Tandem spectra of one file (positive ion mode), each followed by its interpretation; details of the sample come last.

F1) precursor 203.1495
(70.0653 | 100) "C4H8N+ loss of C4H11N3O2"
(116.0708 | 94) "C5H10NO2+ from *CCCC(N)C(=O)O"
(71.0609 | 36) "C3H7N2+ loss of C5H12N2O2"
(88.0873 | 17) "C3H10N3+ loss of C5H9NO2"
(115.0843 | 17)
(158.1263 | 11)
(102.0873 | 11)
(143.1639 | 10)
(72.0803 | 5) "C4H10N+ loss of C4H9N3O2"
(172.1057 | 5)
(126.1003 | 4)
Identity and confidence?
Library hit: Symmetric dimethylarginine; C8H18N4O2; [M+H]+; CN=C(NC)NCCCC(N)C(=O)O. Stereochemistry is not determined.

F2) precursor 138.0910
(138.0917 | 100) "precursor"
(121.0890 | 38) "C8H11N+•"
(91.0533 | 14) "C7H7+ loss of CH5NO"
(41.0381 | 10) "C3H5+ loss of C5H7NO"
(108.0804 | 10) "C7H10N+ loss of CH2O"
(95.0724 | 10)
(106.0641 | 6) "C7H8N+ loss of CH4O"
(80.0495 | 6) "C5H6N+ loss of C3H6O"
(105.0590 | 5)
(67.0550 | 5) "C5H7+ loss of C3H5NO"
(93.0678 | 4)
(43.0187 | 3) "C2H3O+ loss of C6H9N"
(122.0560 | 2)
(120.0822 | 1)
(77.0402 | 1)
What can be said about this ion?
Ion formula C8H12NO+; adduct and structure open. Estimated probability 1.00.
Candidates, with the chance of each: 24% 2,4,6-Trimethylpyridine 1-oxide, Cc1cc(C)[n+]([O-])c(C)c1 as [M+H]+; 13% 1-hydroxy-2,4,5-trimethylpyridin-1-ium, Cc1cc(C)[n+](O)cc1C as [M]+; 9% 1-hydroxy-2,3,6-trimethylpyridin-1-ium, Cc1ccc(C)[n+](O)c1C as [M]+; 7% 1-hydroxy-2,3,4-trimethylpyridin-1-ium, Cc1cc[n+](O)c(C)c1C as [M]+; 4% 2,3,5-trimethyl-1-oxidopyridin-1-ium, Cc1cc(C)c(C)[n+]([O-])c1 as [M+H]+; 43% none of these

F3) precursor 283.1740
(45.0344 | 100) "C2H5O+"
(89.0600 | 86) "C4H9O2+ from *CCOCCO"
(177.0885 | 15)
(116.0579 | 12)
(133.0857 | 5) "C6H13O3+ from *CCOCCOCCO"
(194.1492 | 4)
(71.0742 | 4)
(239.0347 | 2)
(237.1971 | 2)
Which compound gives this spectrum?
Hexaethylene glycol, OCCOCCOCCOCCOCCOCCO; C12H26O7, [M+H]+. No standard was run. Estimated probability 0.95.
Candidates for C12H26O7 [M+H]+, with the chance of each: 95% Hexaethylene glycol, OCCOCCOCCOCCOCCOCCO; 5% none of these

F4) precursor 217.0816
(56.0500 | 100) "C3H6N+ loss of C5H7NO5"
(102.0551 | 73) "C4H8NO2+ loss of C4H5NO3"
(143.0825 | 29)
(58.0655 | 17) "C3H8N+ loss of C5H5NO5"
(68.0487 | 12) "C4H6N+ loss of C4H7NO5"
(130.0722 | 6)
(189.0855 | 6) "C7H13N2O4+ loss of CO"
(157.0911 | 4)
(151.1077 | 3)
(175.0932 | 3)
(102.1305 | 2)
(70.0661 | 2)
What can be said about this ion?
Likely formula C8H12N2O5 ([M+H]+, ion C8H13N2O5+). Class: Carboxylic acids and derivatives. Estimated probability 0.95.
Candidates, with the chance of each: 39% 2-[4-(carboxymethyl)-3-oxopiperazin-1-yl]acetic acid, O=C(O)CN1CCN(CC(=O)O)C(=O)C1 as [M+H]+; 10% Ethylenediaminetriacetic acid, O=C(O)CNCCN(CC(=O)O)CC(=O)O as [M+H-H2O]+; 51% none of these

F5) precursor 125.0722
(42.0343 | 100) "C2H4N+ loss of C4H5NO"
(84.0444 | 40) "C4H6NO+ loss of C2H3N"
(125.0703 | 28) "precursor"
(41.0388 | 20) "C3H5+ loss of C3H4N2O"
(83.0595 | 15) "C4H7N2+ loss of C2H2O"
(43.0186 | 9) "C2H3O+ loss of C4H6N2"
(69.0309 | 7)
(43.0396 | 6)
(42.0555 | 4)
(83.0785 | 3)
Identity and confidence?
Ion formula C6H9N2O+; adduct and structure open. Estimated probability 0.91.

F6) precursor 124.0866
(124.0870 | 100) "precursor"
(83.0599 | 71) "C4H7N2+ loss of C2H3N"
(42.0339 | 62) "C2H4N+ loss of C4H6N2"
(107.0593 | 27) "C6H7N2+ loss of NH3"
(66.0330 | 19) "C4H4N+ loss of C2H6N2"
(84.0441 | 10)
(106.0645 | 10)
(69.0433 | 9)
(96.0786 | 3)
Which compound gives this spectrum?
Ion formula C6H10N3+; adduct and structure open. Estimated probability 1.00.

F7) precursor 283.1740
(45.0343 | 100) "C2H5O+"
(89.0597 | 32) "C4H9O2+ from *CCOCCO"
(131.0658 | 10)
(133.0848 | 10) "C6H13O3+ from *CCOCCOCCO"
(55.0543 | 9) "C4H7+"
(177.0832 | 7)
(221.0374 | 6)
(90.0609 | 5)
(267.0126 | 3)
(119.0821 | 2)
What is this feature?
Hexaethylene glycol, OCCOCCOCCOCCOCCOCCO; C12H26O7, [M+H]+. No standard was run. Estimated probability 0.94.
Candidates for C12H26O7 [M+H]+, with the chance of each: 94% Hexaethylene glycol, OCCOCCOCCOCCOCCOCCO; 6% none of these

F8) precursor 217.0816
(102.0551 | 100) "C4H8NO2+ loss of C4H5NO3"
(56.0494 | 24) "C3H6N+ loss of C5H7NO5"
(143.0799 | 14)
(171.0794 | 13)
(44.0497 | 10) "C2H6N+ loss of C6H7NO5"
(189.0839 | 8)
(130.0718 | 7)
(217.0808 | 7) "precursor"
(116.0685 | 4)
(172.9561 | 3)
(140.0586 | 2)
What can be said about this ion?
Likely formula C8H12N2O5 ([M+H]+, ion C8H13N2O5+). Estimated probability 0.95.
Candidates, with the chance of each: 39% 2-[4-(carboxymethyl)-3-oxopiperazin-1-yl]acetic acid, O=C(O)CN1CCN(CC(=O)O)C(=O)C1 as [M+H]+; 10% Ethylenediaminetriacetic acid, O=C(O)CNCCN(CC(=O)O)CC(=O)O as [M+H-H2O]+; 51% none of these

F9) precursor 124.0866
(124.0873 | 100) "precursor"
(42.0344 | 69) "C2H4N+ loss of C4H6N2"
(83.0605 | 68) "C4H7N2+ loss of C2H3N"
(77.0376 | 7)
(66.0336 | 7) "C4H4N+ loss of C2H6N2"
(79.0562 | 6)
(81.0565 | 3)
(97.0773 | 3)
(107.0576 | 2)
Which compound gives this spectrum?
Ion formula C6H10N3+; adduct and structure open. Estimated probability 1.00.

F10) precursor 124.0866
(124.0870 | 100) "precursor"
(42.0341 | 69) "C2H4N+ loss of C4H6N2"
(83.0605 | 48) "C4H7N2+ loss of C2H3N"
(107.0598 | 13) "C6H7N2+ loss of NH3"
(59.0618 | 10)
(96.0789 | 8)
(106.0648 | 7)
Annotation?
Ion formula C6H10N3+; adduct and structure open. Estimated probability 1.00.

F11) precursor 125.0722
(42.0341 | 100) "C2H4N+ loss of C4H5NO"
(84.0435 | 65) "C4H6NO+ loss of C2H3N"
(125.0701 | 30) "precursor"
(66.0335 | 26) "C4H4N+ loss of C2H5NO"
(107.0594 | 23) "C6H7N2+ loss of H2O"
(81.0449 | 22) "C4H5N2+ loss of C2H4O"
(83.0605 | 21) "C4H7N2+ loss of C2H2O"
(96.0670 | 12)
(55.0544 | 12) "C4H7+ loss of C2H2N2O"
(97.0721 | 7)
(108.0652 | 6)
(44.0128 | 4)
(80.9466 | 4)
What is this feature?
Ion formula C6H9N2O+; adduct and structure open. Estimated probability 0.92.

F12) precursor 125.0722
(42.0344 | 100) "C2H4N+ loss of C4H5NO"
(84.0435 | 53) "C4H6NO+ loss of C2H3N"
(125.0702 | 36) "precursor"
(84.0645 | 28)
(55.0410 | 19)
(55.0534 | 17) "C4H7+ loss of C2H2N2O"
(43.0377 | 7)
(83.0564 | 7)
(105.0650 | 5)
(55.0633 | 5)
(84.0854 | 4)
Annotation?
Ion formula C6H9N2O+; adduct and structure open. Estimated probability 0.91.

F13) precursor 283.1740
(45.0340 | 100) "C2H5O+"
(89.0585 | 56) "C4H9O2+ from *CCOCCO"
(133.0849 | 22) "C6H13O3+ from *CCOCCOCCO"
(177.0855 | 15)
(160.0843 | 14)
(239.0401 | 7)
(266.1031 | 6)
(240.0367 | 5)
(128.1452 | 4)
(43.0537 | 4)
(169.0915 | 3)
(247.0969 | 2)
Identity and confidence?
Hexaethylene glycol, OCCOCCOCCOCCOCCOCCO; C12H26O7, [M+H]+. No standard was run. Estimated probability 0.94.
Candidates for C12H26O7 [M+H]+, with the chance of each: 94% Hexaethylene glycol, OCCOCCOCCOCCOCCOCCO; 6% none of these

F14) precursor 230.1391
(230.1390 | 100) "precursor"
(82.0649 | 19) "C5H8N+ loss of C7H8N4"
(124.0868 | 17) "C6H10N3+ loss of C6H6N2"
(189.1098 | 16)
(202.0822 | 13)
(148.0866 | 13) "C8H10N3+ loss of C4H6N2"
(57.0701 | 10) "C4H9+ loss of C8H7N5"
(44.0501 | 10) "C2H6N+ loss of C10H10N4"
(149.0829 | 7) "C7H9N4+ loss of C5H7N"
(115.9768 | 5)
(43.0541 | 4) "C3H7+ loss of C9H9N5"
(149.9294 | 4)
(108.0530 | 3)
(86.0945 | 2)
(83.0850 | 2) "C6H11+ loss of C6H5N5"
(72.0840 | 1)
Annotation?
Ion formula C12H16N5+; adduct and structure open. Class: Diazines. Estimated probability 0.99.

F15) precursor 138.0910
(138.0904 | 100) "precursor"
(121.0884 | 34) "C8H11N+•"
(67.0545 | 22) "C5H7+ loss of C3H5NO"
(69.0696 | 17) "C5H9+ loss of C3H3NO"
(95.0713 | 15)
(96.0814 | 14) "C6H10N+ loss of C2H2O"
(81.0568 | 13)
(43.0173 | 10) "C2H3O+ loss of C6H9N"
(41.0388 | 10) "C3H5+ loss of C5H7NO"
(94.0643 | 8) "C6H8N+ loss of C2H4O"
(122.0611 | 7)
(93.0453 | 6)
(123.0704 | 6)
(93.0720 | 6)
(136.0737 | 4)
(120.0780 | 3)
(106.0628 | 1)
Annotation?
Ion formula C8H12NO+; adduct and structure open. Estimated probability 1.00.
Candidates for C8H12NO [M]+, with the chance of each: 8% 1-hydroxy-2,3,6-trimethylpyridin-1-ium, Cc1ccc(C)[n+](O)c1C; 7% 1-hydroxy-3,4,5-trimethylpyridin-1-ium, Cc1c[n+](O)cc(C)c1C; 6% 1-hydroxy-2,4,5-trimethylpyridin-1-ium, Cc1cc(C)[n+](O)cc1C; 6% 1-hydroxy-2,4,6-trimethylpyridin-1-ium, Cc1cc(C)[n+](O)c(C)c1; 5% 1-hydroxy-2,3,4-trimethylpyridin-1-ium, Cc1cc[n+](O)c(C)c1C; 68% none of these

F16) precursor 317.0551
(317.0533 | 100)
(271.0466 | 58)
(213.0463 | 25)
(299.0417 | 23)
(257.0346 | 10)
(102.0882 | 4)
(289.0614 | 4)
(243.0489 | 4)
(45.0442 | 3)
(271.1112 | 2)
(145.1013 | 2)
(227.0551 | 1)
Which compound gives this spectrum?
Unknown.

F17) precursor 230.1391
(230.1387 | 100) "precursor"
(124.0861 | 30) "C6H10N3+ loss of C6H6N2"
(189.1141 | 11) "C10H13N4+ loss of C2H3N"
(149.0795 | 9)
(108.0434 | 9) "C4H4N4+•"
(213.1121 | 8) "C12H13N4+ loss of NH3"
(107.0612 | 8) "C6H7N2+ loss of C6H9N3"
(118.1215 | 7)
(125.0857 | 6)
(96.9566 | 4)
(82.0673 | 2)
(131.0530 | 2)
(148.0862 | 2) "C8H10N3+ loss of C4H6N2"
(189.1439 | 1)
What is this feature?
Ion formula C12H16N5+; adduct and structure open. Class: Diazines. Estimated probability 1.00.

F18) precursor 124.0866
(124.0869 | 100) "precursor"
(42.0345 | 74) "C2H4N+ loss of C4H6N2"
(83.0603 | 47) "C4H7N2+ loss of C2H3N"
(107.0593 | 9) "C6H7N2+ loss of NH3"
(56.0500 | 8) "C3H6N+ loss of C3H4N2"
(122.0183 | 6)
(78.0328 | 5) "C5H4N+ loss of CH6N2"
(69.0426 | 3)
(84.0433 | 2)
Best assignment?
Ion formula C6H10N3+; adduct and structure open. Estimated probability 0.98.

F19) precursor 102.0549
(56.0504 | 100) "C3H6N+ loss of CH2O2"
(44.0498 | 18) "C2H6N+ loss of C2H2O2"
(45.0341 | 13) "C2H5O+ loss of C2H3NO"
(41.0274 | 10)
Identity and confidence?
Likely formula C4H7NO2 ([M+H]+, ion C4H8NO2+). Estimated probability 0.97.

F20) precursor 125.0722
(84.0440 | 100) "C4H6NO+ loss of C2H3N"
(42.0339 | 65) "C2H4N+ loss of C4H5NO"
(125.0707 | 27) "precursor"
(84.0642 | 26)
(80.0489 | 7) "C5H6N+ loss of CH3NO"
(96.0672 | 3)
Identity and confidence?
Ion formula C6H9N2O+; adduct and structure open. Estimated probability 0.91.

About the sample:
Species: Homo sapiens
Instrument: 6545 Q-TOF LC/MS
Project: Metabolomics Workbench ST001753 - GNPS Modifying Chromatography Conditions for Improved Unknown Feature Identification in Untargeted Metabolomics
Keywords: GNPS
